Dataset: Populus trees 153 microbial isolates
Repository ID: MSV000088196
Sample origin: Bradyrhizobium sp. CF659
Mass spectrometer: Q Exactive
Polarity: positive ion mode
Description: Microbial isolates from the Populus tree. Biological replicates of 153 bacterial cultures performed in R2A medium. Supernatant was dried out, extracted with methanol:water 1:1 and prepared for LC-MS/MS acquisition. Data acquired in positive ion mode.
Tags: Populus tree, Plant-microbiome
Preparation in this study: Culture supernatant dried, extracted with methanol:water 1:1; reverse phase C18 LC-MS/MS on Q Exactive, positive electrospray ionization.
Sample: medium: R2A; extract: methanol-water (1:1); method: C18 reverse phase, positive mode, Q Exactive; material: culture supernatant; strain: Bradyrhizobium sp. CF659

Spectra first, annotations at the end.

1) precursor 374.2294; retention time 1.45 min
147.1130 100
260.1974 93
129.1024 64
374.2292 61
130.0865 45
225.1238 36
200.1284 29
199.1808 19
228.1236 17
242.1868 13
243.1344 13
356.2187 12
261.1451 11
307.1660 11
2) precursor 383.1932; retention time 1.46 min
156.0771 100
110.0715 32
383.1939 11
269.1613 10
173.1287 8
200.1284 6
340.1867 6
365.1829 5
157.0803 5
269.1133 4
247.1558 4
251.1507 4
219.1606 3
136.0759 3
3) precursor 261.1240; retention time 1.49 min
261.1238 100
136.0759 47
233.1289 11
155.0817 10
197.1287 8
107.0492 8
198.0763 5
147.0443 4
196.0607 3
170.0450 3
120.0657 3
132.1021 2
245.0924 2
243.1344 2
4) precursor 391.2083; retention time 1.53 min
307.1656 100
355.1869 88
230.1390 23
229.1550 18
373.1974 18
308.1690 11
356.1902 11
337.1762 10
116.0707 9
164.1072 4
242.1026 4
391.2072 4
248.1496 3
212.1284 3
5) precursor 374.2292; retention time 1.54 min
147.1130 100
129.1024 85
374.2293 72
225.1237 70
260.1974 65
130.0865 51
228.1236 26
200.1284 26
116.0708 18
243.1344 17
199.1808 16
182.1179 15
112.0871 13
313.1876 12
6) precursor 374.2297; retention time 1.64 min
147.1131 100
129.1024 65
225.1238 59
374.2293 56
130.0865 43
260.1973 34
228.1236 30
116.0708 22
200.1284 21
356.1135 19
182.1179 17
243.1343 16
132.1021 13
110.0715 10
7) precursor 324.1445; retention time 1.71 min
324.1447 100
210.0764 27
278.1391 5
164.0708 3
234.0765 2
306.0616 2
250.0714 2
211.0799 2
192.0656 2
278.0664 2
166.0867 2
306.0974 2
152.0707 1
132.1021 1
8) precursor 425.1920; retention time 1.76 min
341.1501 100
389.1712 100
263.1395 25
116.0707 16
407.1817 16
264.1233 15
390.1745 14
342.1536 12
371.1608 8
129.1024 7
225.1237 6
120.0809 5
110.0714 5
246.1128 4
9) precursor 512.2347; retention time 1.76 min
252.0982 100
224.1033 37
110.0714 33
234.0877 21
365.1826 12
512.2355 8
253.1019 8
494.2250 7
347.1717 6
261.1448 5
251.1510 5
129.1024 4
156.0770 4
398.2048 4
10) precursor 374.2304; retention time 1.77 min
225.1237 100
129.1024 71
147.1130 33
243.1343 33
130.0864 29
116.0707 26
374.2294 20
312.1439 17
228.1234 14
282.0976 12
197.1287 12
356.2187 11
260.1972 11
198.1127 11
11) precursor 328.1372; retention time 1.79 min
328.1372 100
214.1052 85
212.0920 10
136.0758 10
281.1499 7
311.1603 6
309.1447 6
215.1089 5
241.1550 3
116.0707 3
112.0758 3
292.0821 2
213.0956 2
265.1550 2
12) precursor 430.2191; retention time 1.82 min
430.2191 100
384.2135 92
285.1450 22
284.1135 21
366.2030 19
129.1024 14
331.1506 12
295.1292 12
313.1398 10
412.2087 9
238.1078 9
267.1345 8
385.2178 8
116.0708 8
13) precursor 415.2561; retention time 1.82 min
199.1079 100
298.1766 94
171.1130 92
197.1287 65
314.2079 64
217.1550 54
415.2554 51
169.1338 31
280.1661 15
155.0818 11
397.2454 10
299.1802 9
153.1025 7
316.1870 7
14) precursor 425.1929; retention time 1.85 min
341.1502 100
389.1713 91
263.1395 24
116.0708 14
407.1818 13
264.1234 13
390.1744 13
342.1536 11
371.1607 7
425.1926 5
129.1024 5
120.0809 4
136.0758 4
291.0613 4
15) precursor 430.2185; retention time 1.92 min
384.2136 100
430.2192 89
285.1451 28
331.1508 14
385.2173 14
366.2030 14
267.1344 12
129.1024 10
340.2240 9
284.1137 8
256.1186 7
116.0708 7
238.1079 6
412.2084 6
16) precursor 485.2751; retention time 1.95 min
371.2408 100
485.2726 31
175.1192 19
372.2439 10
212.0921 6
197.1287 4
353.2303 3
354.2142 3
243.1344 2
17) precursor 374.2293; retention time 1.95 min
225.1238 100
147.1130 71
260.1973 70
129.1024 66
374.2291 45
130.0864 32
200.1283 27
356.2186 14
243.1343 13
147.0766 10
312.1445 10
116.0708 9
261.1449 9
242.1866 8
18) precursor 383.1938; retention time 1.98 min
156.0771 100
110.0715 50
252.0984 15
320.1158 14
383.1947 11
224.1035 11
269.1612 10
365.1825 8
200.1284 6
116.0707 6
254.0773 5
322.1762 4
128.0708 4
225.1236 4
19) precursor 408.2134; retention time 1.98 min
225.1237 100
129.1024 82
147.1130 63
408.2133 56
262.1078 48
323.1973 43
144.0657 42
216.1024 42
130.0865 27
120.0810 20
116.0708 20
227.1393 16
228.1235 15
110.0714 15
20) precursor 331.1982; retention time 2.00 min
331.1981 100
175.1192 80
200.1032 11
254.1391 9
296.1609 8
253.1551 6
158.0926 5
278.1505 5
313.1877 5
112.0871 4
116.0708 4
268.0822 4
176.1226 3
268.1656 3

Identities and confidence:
1 (374.2294): C17H32N3O6+; most likely C17H31N3O6 as [M+H]+. No structure assigned.
Fragment ions: 374.2292 = C17H32N3O6+ precursor; 356.2187 = C17H30N3O5+ loss of H2O; 307.1660 = C16H23N2O4+ loss of CH9NO2; 261.1451 = C11H21N2O5+ loss of C6H11NO; 260.1974 = C12H26N3O3+ loss of C5H6O3; 243.1344 = C11H19N2O4+ loss of C6H13NO2; 242.1868 = C12H24N3O2+ loss of C5H8O4; 228.1236 = C11H18NO4+ loss of C6H14N2O2; 225.1238 = C11H17N2O3+ loss of C6H15NO3; 200.1284 = C10H18NO3+ loss of C7H14N2O3; 199.1808 = C11H23N2O+ loss of C6H9NO5; 147.1130 = C6H15N2O2+; 130.0865 = C6H12NO2+
2 (383.1932): C17H27N4O6+; most likely C17H26N4O6 as [M+H]+. No structure assigned.
Chance of each structure for C17H26N4O6 [M+H]+: CC(C)CC(NC(=O)CCCC(=O)O)C(=O)NC(Cc1cnc[nH]1)C(=O)O (in silico): 14%; other: 86%
Fragment ions: 383.1939 = C17H27N4O6+ precursor; 365.1829 = C17H25N4O5+ loss of H2O; 340.1867 = C16H26N3O5+ loss of HNCO; 269.1613 = C12H21N4O3+ loss of C5H6O3; 269.1133 = C12H17N2O5+ loss of C5H10N2O; 200.1284 = C10H18NO3+ loss of C7H9N3O3; 173.1287 = C8H17N2O2+; 156.0771 = C6H10N3O2+; 110.0715 = C5H8N3+
3 (261.1240): [M+H]+ of C14H16N2O3: cyclo(tyrosyl-prolyl), O=C1NC(Cc2ccc(O)cc2)C(=O)N2CCCC12, or an isomer much like it.
Chance of each structure for C14H16N2O3 [M+H]+: cyclo(tyrosyl-prolyl), O=C1NC(Cc2ccc(O)cc2)C(=O)N2CCCC12: 18%; other: 82%
Fragment ions: 261.1238 = C14H17N2O3+ precursor; 245.0924 = C13H13N2O3+ loss of CH4; 233.1289 = C13H17N2O2+ loss of CO; 155.0817 = C7H11N2O2+ loss of C7H6O; 147.0443 = C9H7O2+ loss of C5H10N2O; 136.0759 = C8H10NO+ loss of C6H7NO2; 120.0657 = C4H10NO3+ loss of C10H7N; 107.0492 = C7H7O+ loss of C7H10N2O2
4 (391.2083): C17H31N2O8+; most likely C17H30N2O8 as [M+H]+. No structure assigned.
Chance of each structure for C17H30N2O8 [M+H]+: CC(C)CC(NCC(=O)C(O)C(O)C(O)CO)C(=O)N1CCCC1C(=O)O (in silico): 15%; other: 85%
Fragment ions: 391.2072 = C17H31N2O8+ precursor; 373.1974 = C17H29N2O7+ loss of H2O; 355.1869 = C17H27N2O6+ loss of 2 H2O; 337.1762 = C17H25N2O5+ loss of 3 H2O; 307.1656 = C16H23N2O4+ loss of CH8O4; 230.1390 = C11H20NO4+ loss of C6H11NO4; 229.1550 = C11H21N2O3+ loss of C6H10O5; 116.0707 = C5H10NO2+
5 (374.2292): C17H32N3O6+; most likely C17H31N3O6 as [M+H]+. No structure assigned.
Fragment ions: 374.2293 = C17H32N3O6+ precursor; 313.1876 = C16H27NO5+•; 260.1974 = C12H26N3O3+ loss of C5H6O3; 243.1344 = C11H19N2O4+ loss of C6H13NO2; 228.1236 = C11H18NO4+ loss of C6H14N2O2; 225.1237 = C11H17N2O3+ loss of C6H15NO3; 200.1284 = C10H18NO3+ loss of C7H14N2O3; 199.1808 = C11H23N2O+ loss of C6H9NO5; 182.1179 = C10H16NO2+ loss of C7H16N2O4; 147.1130 = C6H15N2O2+; 130.0865 = C6H12NO2+; 116.0708 = C5H10NO2+; 112.0871 = C5H10N3+
6 (374.2297): C17H32N3O6+; most likely C17H31N3O6 as [M+H]+. No structure assigned.
Fragment ions: 374.2293 = C17H32N3O6+ precursor; 260.1973 = C12H26N3O3+ loss of C5H6O3; 243.1343 = C11H19N2O4+ loss of C6H13NO2; 228.1236 = C11H18NO4+ loss of C6H14N2O2; 225.1238 = C11H17N2O3+ loss of C6H15NO3; 200.1284 = C10H18NO3+ loss of C7H14N2O3; 182.1179 = C10H16NO2+ loss of C7H16N2O4; 147.1131 = C6H15N2O2+; 132.1021 = C6H14NO2+; 130.0865 = C6H12NO2+; 116.0708 = C5H10NO2+; 110.0715 = C5H8N3+
7 (324.1445): Tentative composition C16H22NO6+. Another ion of the same compound would help confirm this.
Fragment ions: 324.1447 = C16H22NO6+ precursor; 278.1391 = C15H20NO4+ loss of CH2O2; 250.0714 = C12H12NO5+ loss of C4H10O; 234.0765 = C12H12NO4+ loss of C4H10O2; 210.0764 = C10H12NO4+ loss of C6H10O2; 192.0656 = C10H10NO3+ loss of C6H12O3; 166.0867 = C9H12NO2+ loss of C7H10O4; 164.0708 = C9H10NO2+ loss of C7H12O4; 152.0707 = C8H10NO2+ loss of C8H12O4; 132.1021 = C6H14NO2+ loss of C10H8O4
8 (425.1920): C20H29N2O8+; most likely C20H28N2O8 as [M+H]+. No structure assigned.
Chance of each structure for C20H28N2O8 [M+H]+: O=C(CNC(Cc1ccccc1)C(=O)N1CCCC1C(=O)O)C(O)C(O)C(O)CO (in silico): 16%; O=C(O)C1CCCN1C(=O)C(Cc1ccccc1)NCC1(O)OC(CO)C(O)C1O (in silico): 3%; other: 81%
Fragment ions: 407.1817 = C20H27N2O7+ loss of H2O; 389.1712 = C20H25N2O6+ loss of 2 H2O; 371.1608 = C20H23N2O5+ loss of 3 H2O; 341.1501 = C19H21N2O4+ loss of CH8O4; 264.1233 = C14H18NO4+ loss of C6H11NO4; 263.1395 = C14H19N2O3+ loss of C6H10O5; 246.1128 = C14H16NO3+ loss of C6H13NO5; 225.1237 = C11H17N2O3+; 120.0809 = C8H10N+; 116.0707 = C5H10NO2+
9 (512.2347): C22H34N5O9+; most likely C22H33N5O9 as [M+H]+. No structure assigned.
Fragment ions: 512.2355 = C22H34N5O9+ precursor; 494.2250 = C22H32N5O8+ loss of H2O; 365.1826 = C17H25N4O5+ loss of C5H9NO4; 261.1448 = C11H21N2O5+; 252.0982 = C11H14N3O4+; 251.1510 = C12H19N4O2+; 234.0877 = C11H12N3O3+; 224.1033 = C10H14N3O3+; 156.0770 = C6H10N3O2+; 110.0714 = C5H8N3+
10 (374.2304): C17H32N3O6+; most likely C17H31N3O6 as [M+H]+. No structure assigned.
Fragment ions: 374.2294 = C17H32N3O6+ precursor; 356.2187 = C17H30N3O5+ loss of H2O; 260.1972 = C12H26N3O3+ loss of C5H6O3; 243.1343 = C11H19N2O4+ loss of C6H13NO2; 228.1234 = C11H18NO4+ loss of C6H14N2O2; 225.1237 = C11H17N2O3+ loss of C6H15NO3; 198.1127 = C10H16NO3+ loss of C7H16N2O3; 197.1287 = C10H17N2O2+ loss of C7H15NO4; 147.1130 = C6H15N2O2+; 130.0864 = C6H12NO2+; 116.0707 = C5H10NO2+
11 (328.1372): C13H23NNaO7+; most likely C13H23NO7 as [M+Na]+. No structure assigned. Another ion of the same compound would help confirm this.
Fragment ions: 328.1372 = C13H23NNaO7+ precursor; 214.1052 = C8H17NNaO4+ loss of C5H6O3; 212.0920 = C10H14NO4+ loss of C3H9NaO3; 136.0758 = C8H10NO+ loss of C5H13NaO6
12 (430.2191): C19H32N3O8+; most likely C19H31N3O8 as [M+H]+. No structure assigned.
Fragment ions: 430.2191 = C19H32N3O8+ precursor; 412.2087 = C19H30N3O7+ loss of H2O; 384.2135 = C18H30N3O6+ loss of CH2O2; 366.2030 = C18H28N3O5+ loss of CH2O2 + H2O; 331.1506 = C14H23N2O7+ loss of C5H9NO; 313.1398 = C14H21N2O6+ loss of C5H11NO2; 295.1292 = C14H19N2O5+ loss of C5H13NO3; 285.1450 = C13H21N2O5+ loss of C6H11NO3; 284.1135 = C13H18NO6+ loss of C6H14N2O2; 267.1345 = C13H19N2O4+ loss of C6H13NO4; 238.1078 = C12H16NO4+ loss of C7H16N2O4; 116.0708 = C5H10NO2+
13 (415.2561): C19H35N4O6+; most likely C19H34N4O6 as [M+H]+. No structure assigned.
Chance of each structure for C19H34N4O6 [M+H]+: CC(C)C(NC(=O)C(NC(=O)C1CCCN1C(=O)C(N)C(C)O)C(C)C)C(=O)O (in silico): 18%; other: 82%
Fragment ions: 415.2554 = C19H35N4O6+ precursor; 397.2454 = C19H33N4O5+ loss of H2O; 316.1870 = C14H26N3O5+ loss of C5H9NO; 314.2079 = C15H28N3O4+ loss of C4H7NO2; 298.1766 = C14H24N3O4+ loss of C5H11NO2; 280.1661 = C14H22N3O3+ loss of C5H13NO3; 217.1550 = C10H21N2O3+ loss of C9H14N2O3; 199.1079 = C9H15N2O3+; 197.1287 = C10H17N2O2+; 171.1130 = C8H15N2O2+; 169.1338 = C9H17N2O+; 155.0818 = C7H11N2O2+; 153.1025 = C8H13N2O+
14 (425.1929): C20H29N2O8+; most likely C20H28N2O8 as [M+H]+. No structure assigned.
Chance of each structure for C20H28N2O8 [M+H]+: O=C(CNC(Cc1ccccc1)C(=O)N1CCCC1C(=O)O)C(O)C(O)C(O)CO (in silico): 16%; O=C(O)C1CCCN1C(=O)C(Cc1ccccc1)NCC1(O)OC(CO)C(O)C1O (in silico): 3%; other: 81%
Fragment ions: 425.1926 = C20H29N2O8+ precursor; 407.1818 = C20H27N2O7+ loss of H2O; 389.1713 = C20H25N2O6+ loss of 2 H2O; 371.1607 = C20H23N2O5+ loss of 3 H2O; 341.1502 = C19H21N2O4+ loss of CH8O4; 264.1234 = C14H18NO4+ loss of C6H11NO4; 263.1395 = C14H19N2O3+ loss of C6H10O5; 136.0758 = C8H10NO+; 120.0809 = C8H10N+; 116.0708 = C5H10NO2+
15 (430.2185): C19H32N3O8+; most likely C19H31N3O8 as [M+H]+. No structure assigned. Class: Carboxylic acids and derivatives.
Fragment ions: 430.2192 = C19H32N3O8+ precursor; 412.2084 = C19H30N3O7+ loss of H2O; 384.2136 = C18H30N3O6+ loss of CH2O2; 366.2030 = C18H28N3O5+ loss of CH2O2 + H2O; 340.2240 = C17H30N3O4+ loss of C2H2O4; 331.1508 = C14H23N2O7+ loss of C5H9NO; 285.1451 = C13H21N2O5+ loss of C6H11NO3; 284.1137 = C13H18NO6+ loss of C6H14N2O2; 267.1344 = C13H19N2O4+ loss of C6H13NO4; 256.1186 = C12H18NO5+ loss of C7H14N2O3; 238.1079 = C12H16NO4+ loss of C7H16N2O4; 116.0708 = C5H10NO2+
16 (485.2751): Not annotated.
17 (374.2293): C17H32N3O6+; most likely C17H31N3O6 as [M+H]+. No structure assigned.
Fragment ions: 374.2291 = C17H32N3O6+ precursor; 356.2186 = C17H30N3O5+ loss of H2O; 261.1449 = C11H21N2O5+ loss of C6H11NO; 260.1973 = C12H26N3O3+ loss of C5H6O3; 243.1343 = C11H19N2O4+ loss of C6H13NO2; 242.1866 = C12H24N3O2+ loss of C5H8O4; 225.1238 = C11H17N2O3+ loss of C6H15NO3; 200.1283 = C10H18NO3+ loss of C7H14N2O3; 147.1130 = C6H15N2O2+; 147.0766 = C5H11N2O3+; 130.0864 = C6H12NO2+; 116.0708 = C5H10NO2+
18 (383.1938): C17H27N4O6+; most likely C17H26N4O6 as [M+H]+. No structure assigned.
Fragment ions: 383.1947 = C17H27N4O6+ precursor; 365.1825 = C17H25N4O5+ loss of H2O; 322.1762 = C16H24N3O4+ loss of CH3NO2; 269.1612 = C12H21N4O3+ loss of C5H6O3; 254.0773 = C10H12N3O5+ loss of C7H15NO; 252.0984 = C11H14N3O4+ loss of C6H13NO2; 225.1236 = C11H17N2O3+ loss of C6H10N2O3; 224.1035 = C10H14N3O3+ loss of C7H13NO3; 200.1284 = C10H18NO3+ loss of C7H9N3O3; 156.0771 = C6H10N3O2+; 128.0708 = C6H10NO2+; 116.0707 = C5H10NO2+; 110.0715 = C5H8N3+
19 (408.2134): C20H30N3O6+; most likely C20H29N3O6 as [M+H]+. No structure assigned. Class: Carboxylic acids and derivatives.
Fragment ions: 408.2133 = C20H30N3O6+ precursor; 323.1973 = C17H27N2O4+ loss of C3H3NO2; 262.1078 = C14H16NO4+ loss of C6H14N2O2; 228.1235 = C11H18NO4+ loss of C9H12N2O2; 227.1393 = C11H19N2O3+ loss of C9H11NO3; 225.1237 = C11H17N2O3+ loss of C9H13NO3; 216.1024 = C13H14NO2+ loss of C7H16N2O4; 147.1130 = C6H15N2O2+; 144.0657 = C6H10NO3+; 130.0865 = C6H12NO2+; 120.0810 = C8H10N+; 116.0708 = C5H10NO2+; 110.0714 = C5H8N3+
20 (331.1982): C14H27N4O5+; most likely C14H26N4O5 as [M+H]+. No structure assigned. Class: Carboxylic acids and derivatives.
Fragment ions: 331.1981 = C14H27N4O5+ precursor; 313.1877 = C14H25N4O4+ loss of H2O; 296.1609 = C14H22N3O4+ loss of H2O + NH3; 278.1505 = C14H20N3O3+ loss of 2 H2O + NH3; 254.1391 = C13H20NO4+ loss of CH7N3O; 253.1551 = C13H21N2O3+ loss of CH6N2O2; 200.1032 = C8H14N3O3+ loss of C6H13NO2; 175.1192 = C6H15N4O2+ loss of C8H12O3; 158.0926 = C6H12N3O2+ loss of C8H15NO3; 116.0708 = C5H10NO2+; 112.0871 = C5H10N3+
